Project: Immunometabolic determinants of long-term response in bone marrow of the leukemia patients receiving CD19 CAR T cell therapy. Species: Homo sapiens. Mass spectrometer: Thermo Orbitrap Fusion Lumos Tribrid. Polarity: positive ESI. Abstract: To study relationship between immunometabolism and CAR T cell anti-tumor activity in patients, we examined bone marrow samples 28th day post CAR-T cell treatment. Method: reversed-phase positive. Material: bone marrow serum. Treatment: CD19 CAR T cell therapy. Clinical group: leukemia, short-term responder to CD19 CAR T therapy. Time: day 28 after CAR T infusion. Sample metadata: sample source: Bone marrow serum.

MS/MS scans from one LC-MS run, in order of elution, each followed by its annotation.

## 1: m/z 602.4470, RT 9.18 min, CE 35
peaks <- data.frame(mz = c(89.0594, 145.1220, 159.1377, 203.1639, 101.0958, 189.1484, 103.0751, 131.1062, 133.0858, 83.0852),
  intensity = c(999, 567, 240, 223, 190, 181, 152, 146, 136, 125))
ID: Peaks explained: 203.1639 C11H23O3+, 159.1377 C9H19O2+, 145.1220 C8H17O2+, 89.0594 C4H9O2+. Ion C29H64NO11+, likely [M+NH4]+ of C29H60O11; structure open. Confidence 0.90.

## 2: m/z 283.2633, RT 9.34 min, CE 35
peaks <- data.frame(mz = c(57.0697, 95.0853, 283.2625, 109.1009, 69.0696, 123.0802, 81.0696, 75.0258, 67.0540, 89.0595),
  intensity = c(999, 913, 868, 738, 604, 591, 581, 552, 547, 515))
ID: Fragments: 109.1009 C8H13+, 95.0853 C7H11+, 57.0697 C4H9+. Ion formula C18H35O2+; adduct and structure open. Confidence 0.99.

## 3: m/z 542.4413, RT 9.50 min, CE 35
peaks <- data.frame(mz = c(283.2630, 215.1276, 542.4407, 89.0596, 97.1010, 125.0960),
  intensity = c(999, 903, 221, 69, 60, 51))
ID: Formula only (level 4): ion C31H60NO6+; adduct uncertain.

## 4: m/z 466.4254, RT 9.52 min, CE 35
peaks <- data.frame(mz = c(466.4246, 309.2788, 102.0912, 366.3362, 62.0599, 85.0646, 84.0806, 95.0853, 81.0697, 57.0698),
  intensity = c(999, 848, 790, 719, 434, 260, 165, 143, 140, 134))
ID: Fragment formulas: 366.3362 C23H44NO2+, 309.2788 C20H37O2+, 102.0912 C5H12NO+, 85.0646 C5H9O+, 84.0806 C5H10N+, 62.0599 C2H8NO+. Ion formula C29H56NO3+; adduct and structure open. Confidence 0.92.

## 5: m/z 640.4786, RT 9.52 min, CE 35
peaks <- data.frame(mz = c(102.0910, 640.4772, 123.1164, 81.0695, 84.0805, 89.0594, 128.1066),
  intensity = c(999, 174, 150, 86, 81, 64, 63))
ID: Peaks explained: 123.1164 C9H15+, 102.0910 C5H12NO+. Level 4: C36H66NO8+.

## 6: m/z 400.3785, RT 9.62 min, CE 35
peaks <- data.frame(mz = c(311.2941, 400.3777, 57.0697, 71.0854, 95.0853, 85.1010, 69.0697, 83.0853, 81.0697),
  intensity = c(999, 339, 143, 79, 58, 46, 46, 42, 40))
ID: Assigned ions: 311.2941 C20H39O2+, 57.0697 C4H9+. Ion C24H50NO3+, likely [M]+ of C24H50NO3; structure open. Confidence 0.81.
Candidates for C24H50NO3 [M]+, with the chance of each: 2-hydroxyethyl-dimethyl-(2-octadecanoyloxyethyl)azanium, CCCCCCCCCCCCCCCCCC(=O)OCC[N+](C)(C)CCO 0.49; not listed 0.51

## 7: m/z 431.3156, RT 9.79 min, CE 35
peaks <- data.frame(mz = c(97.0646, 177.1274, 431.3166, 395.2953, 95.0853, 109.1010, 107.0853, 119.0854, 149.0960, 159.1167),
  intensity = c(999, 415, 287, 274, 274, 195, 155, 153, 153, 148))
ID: Fragment formulas: 177.1274 C12H17O+, 97.0646 C6H9O+. CC(CCCC(C)C1CCC2C3C(O)CC4=CC(=O)CCC4(C)C3CCC12C)C(=O)O; C27H42O4, [M+H]+. No standard was run. Likely class: Steroids and steroid derivatives. Confidence 0.95.
Candidates for C27H42O4 [M+H]+, with the chance of each: CC(CCCC(C)C1CCC2C3C(O)CC4=CC(=O)CCC4(C)C3CCC12C)C(=O)O 0.95; not listed 0.05

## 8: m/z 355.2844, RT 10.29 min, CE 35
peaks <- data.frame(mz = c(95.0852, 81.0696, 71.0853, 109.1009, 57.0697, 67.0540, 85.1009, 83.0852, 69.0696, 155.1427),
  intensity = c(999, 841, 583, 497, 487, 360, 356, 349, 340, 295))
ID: Peaks explained: 109.1009 C8H13+, 95.0852 C7H11+, 81.0696 C6H9+, 71.0853 C5H11+. Ion formula C21H39O4+; adduct and structure open. Confidence 1.00.

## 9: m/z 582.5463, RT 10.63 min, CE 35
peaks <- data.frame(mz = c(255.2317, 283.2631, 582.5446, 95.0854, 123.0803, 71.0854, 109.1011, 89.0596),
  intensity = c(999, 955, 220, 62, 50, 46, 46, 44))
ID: Peaks explained: 283.2631 C18H35O2+, 255.2317 C16H31O2+. Tentative composition C36H72NO4+. Confidence 0.82.

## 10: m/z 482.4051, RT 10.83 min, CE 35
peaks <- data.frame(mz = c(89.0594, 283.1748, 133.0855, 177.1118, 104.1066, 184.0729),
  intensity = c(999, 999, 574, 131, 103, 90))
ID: Ion C25H56NO7+, likely [M+NH4]+ of C25H52O7; structure open. Confidence 0.91.
Candidates for C25H52O7 [M+NH4]+, with the chance of each: CCCCCCCCCCCCCOCCOCCOCCOCCOCCOCCO 0.28; CCCCCCCCCCCC(C)OCCOCCOCCOCCOCCOCCO (in silico) 0.06; not listed 0.66

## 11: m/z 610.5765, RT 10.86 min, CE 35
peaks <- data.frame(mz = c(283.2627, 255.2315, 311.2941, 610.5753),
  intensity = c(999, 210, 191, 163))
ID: Fragments: 311.2941 C20H39O2+, 283.2627 C18H35O2+, 255.2315 C16H31O2+. Ion formula C38H76NO4+; adduct and structure open. Confidence 1.00.

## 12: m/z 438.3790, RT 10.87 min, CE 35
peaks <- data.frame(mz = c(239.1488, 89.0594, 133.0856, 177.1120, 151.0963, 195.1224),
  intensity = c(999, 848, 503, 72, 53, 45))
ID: Ion C23H52NO6+, likely [M+NH4]+ of C23H48O6; structure open. Likely class: Organooxygen compounds. Confidence 0.96.
Candidates for C23H48O6 [M+NH4]+, with the chance of each: 2-[2-[2-[2-(2-tridecoxyethoxy)ethoxy]ethoxy]ethoxy]ethanol, CCCCCCCCCCCCCOCCOCCOCCOCCOCCO 0.22; CCCCCCCCCCCC(C)OCCOCCOCCOCCOCCO (in silico) 0.05; not listed 0.73
